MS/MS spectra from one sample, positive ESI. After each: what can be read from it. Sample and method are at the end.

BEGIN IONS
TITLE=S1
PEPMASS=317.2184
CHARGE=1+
317.219 81 C14H29N4O4+ precursor
300.193 17 C14H26N3O4+
229.117 15
227.139 100 C11H19N2O3+
175.119 14 C6H15N4O2+
147.113 72 C6H15N2O2+
143.118 67 C7H15N2O+
130.087 48 C6H12NO2+
129.103 76 C6H13N2O+
84.081 62 C5H10N+
END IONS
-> C14H29N4O4+; most likely C14H28N4O4 as [M+H]+. No structure assigned. Estimated probability 0.81. tR 17 s.
Possible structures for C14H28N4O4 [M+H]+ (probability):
- 0.05 glycylleucyllysine, CC(C)CC(NC(=O)CN)C(=O)NC(CCCCN)C(=O)O
- 0.04 CNC(=O)NC(CC(C)C)C(=O)NC(CCCCN)C(=O)O
- 0.03 glycylisoleucyllysine, CCC(C)C(NC(=O)CN)C(=O)NC(CCCCN)C(=O)O
- 0.03 alanylvalyllysine, CC(N)C(=O)NC(C(=O)NC(CCCCN)C(=O)O)C(C)C
- 0.85 none of these

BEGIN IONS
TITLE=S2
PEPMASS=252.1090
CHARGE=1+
252.110 100 C10H14N5O3+ precursor
234.098 11 C10H12N5O2+
216.087 10
155.043 11
136.062 95 C5H6N5+
116.071 10 C5H10NO2+
97.029 5 C5H5O2+
90.056 25 C3H8NO2+
85.029 5 C4H5O2+
84.081 8 C5H10N+
END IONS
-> C10H14N5O3+; most likely C10H13N5O3 as [M+H]+. No structure assigned. Estimated probability 0.96. tR 18 s.
Possible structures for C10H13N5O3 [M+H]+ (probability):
- 0.14 Deoxyadenosine, Nc1ncnc2c1ncn2C1CC(O)C(CO)O1
- 0.07 cordycepin, Nc1ncnc2c1ncn2C1OC(CO)CC1O
- 0.06 5'-deoxyadenosine, CC1OC(n2cnc3c(N)ncnc32)C(O)C1O
- 0.73 none of these

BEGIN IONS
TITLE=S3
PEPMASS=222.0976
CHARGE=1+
204.087 46 C8H14NO5+
186.076 47 C8H12NO4+
168.066 26 C8H10NO3+
158.081 16 C7H12NO3+
144.066 39 C6H10NO3+
138.055 100 C7H8NO2+
126.055 90 C6H8NO2+
98.061 11 C5H8NO+
96.045 10 C5H6NO+
84.045 39 C4H6NO+
END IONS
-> C8H16NO6+; most likely C8H15NO6 as [M+H]+. No structure assigned. Estimated probability 0.96. tR 19 s.
Possible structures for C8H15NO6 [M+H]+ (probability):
- 0.11 N-Acetyl-D-Mannosamine, CC(=O)NC(C=O)C(O)C(O)C(O)CO
- 0.10 N-acetylglucosamine, CC(=O)NC1C(O)OC(CO)C(O)C1O
- 0.04 CN(C=O)C1C(O)OC(CO)C(O)C1O
- 0.75 none of these

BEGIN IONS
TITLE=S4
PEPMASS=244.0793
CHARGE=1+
244.079 100 C8H15NNaO6+ precursor
227.103 11
226.119 14
226.069 17 C8H13NNaO5+
203.053 14 C6H12NaO6+
129.102 13
116.071 19 C5H10NO2+
112.051 27
101.108 9
84.081 76 C5H10N+
END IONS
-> C8H15NNaO6+; most likely C8H15NO6 as [M+Na]+. No structure assigned. Estimated probability 0.96. tR 20 s.
Possible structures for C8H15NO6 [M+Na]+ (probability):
- 0.18 N-Acetyl-D-Mannosamine, CC(=O)NC(C=O)C(O)C(O)C(O)CO
- 0.10 N-acetylglucosamine, CC(=O)NC1C(O)OC(CO)C(O)C1O
- 0.72 none of these

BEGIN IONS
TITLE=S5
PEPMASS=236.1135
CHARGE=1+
236.113 17 C9H18NO6+ precursor
218.138 85
218.103 100 C9H16NO5+
200.092 31 C9H14NO4+
182.081 27 C9H12NO3+
98.061 12 C5H8NO+
97.029 12 C5H5O2+
87.045 13 C4H7O2+
86.097 12 C5H12N+
86.061 14 C4H8NO+
END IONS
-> C9H18NO6+; most likely C9H17NO6 as [M+H]+. No structure assigned. Estimated probability 0.98. tR 21 s.

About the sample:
Sample origin: Mus musculus
MS platform: Q Exactive
Study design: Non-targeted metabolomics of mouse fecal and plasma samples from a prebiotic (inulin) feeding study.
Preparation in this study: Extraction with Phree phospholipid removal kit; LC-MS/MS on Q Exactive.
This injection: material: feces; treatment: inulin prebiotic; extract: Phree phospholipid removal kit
Study: Plasma and Fecal Samples
Tags: metabolomics, plasma
Repository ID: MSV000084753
